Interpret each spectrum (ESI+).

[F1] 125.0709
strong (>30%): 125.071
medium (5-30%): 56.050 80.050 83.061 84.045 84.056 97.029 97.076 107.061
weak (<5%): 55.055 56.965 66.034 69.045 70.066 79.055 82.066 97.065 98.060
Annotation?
Fragments: 107.061 C6H7N2+, 97.076 C5H9N2+, 84.045 C4H6NO+, 83.061 C4H7N2+. Ion formula C6H9N2O+; adduct and structure open. (p = 0.94). Retention time: 2.5 min.

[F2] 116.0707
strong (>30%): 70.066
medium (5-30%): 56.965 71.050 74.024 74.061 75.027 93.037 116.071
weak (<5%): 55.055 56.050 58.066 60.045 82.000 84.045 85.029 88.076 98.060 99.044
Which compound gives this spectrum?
Ion C5H10NO2+, likely [M+H]+ of C5H9NO2; structure open. (p = 0.95). Retention time: 2.4 min.
Structure candidates for C5H9NO2 [M+H]+, most likely first: 11% Allylglycine, C=CCC(N)C(=O)O; 8% Proline, O=C(O)C1CCCN1; 4% 3-amino-5-methyloxolan-2-one, CC1CC(N)C(=O)O1; 77% something else

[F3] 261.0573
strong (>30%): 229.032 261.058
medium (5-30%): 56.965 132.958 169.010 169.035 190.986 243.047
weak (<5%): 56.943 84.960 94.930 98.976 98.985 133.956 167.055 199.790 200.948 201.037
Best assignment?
Fragment formulas: 243.047 C8H12NaO7+, 229.032 C7H10NaO7+, 201.037 C6H10NaO6+, 169.035 C4H9O7+, 169.010 C5H6NaO5+, 167.055 C5H11O6+. Ion C8H14NaO8+, likely [M+Na]+ of C8H14O8; structure open. (p = 0.94). Retention time: 2.4 min.
Structure candidates for C8H14O8 [M+Na]+, most likely first: 8% COC1(C(=O)O)OC(CO)C(O)C(O)C1O; 5% mucic acid dimethyl ester, COC(=O)C(O)C(O)C(O)C(O)C(=O)OC; 87% something else

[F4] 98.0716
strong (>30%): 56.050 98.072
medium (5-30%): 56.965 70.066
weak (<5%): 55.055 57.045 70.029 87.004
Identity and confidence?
Fragments: 57.045 C2H5N2+, 56.050 C3H6N+. Ion C4H8N3+, likely [M+H]+ of C4H7N3; structure open. (p = 0.90). Retention time: 2.5 min.

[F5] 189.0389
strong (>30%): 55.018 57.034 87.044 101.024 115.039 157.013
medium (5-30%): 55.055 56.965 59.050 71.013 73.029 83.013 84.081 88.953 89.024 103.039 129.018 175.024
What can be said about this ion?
Fragment formulas: 157.013 C6H5O5+, 115.039 C5H7O3+, 101.024 C4H5O3+, 57.034 C3H5O+. C7H9O6+ fits the precursor and fragments; [M+H]+ of C7H8O6. Structure not assigned. Retention time: 2.4 min.

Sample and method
Sample origin: Arabidopsis thaliana
Acquired on: Q Exactive
Preparation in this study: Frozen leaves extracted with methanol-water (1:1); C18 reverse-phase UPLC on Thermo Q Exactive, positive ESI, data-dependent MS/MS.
Material: leaves
Setting: ambient light
Treatment: wounding
Genotype: wild type (Col)
Method: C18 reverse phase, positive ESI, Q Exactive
Time: 0 h after wounding
Extract: methanol-water (1:1)
Data set: Athaliana WT mutant 0-6h positive mode
Accession: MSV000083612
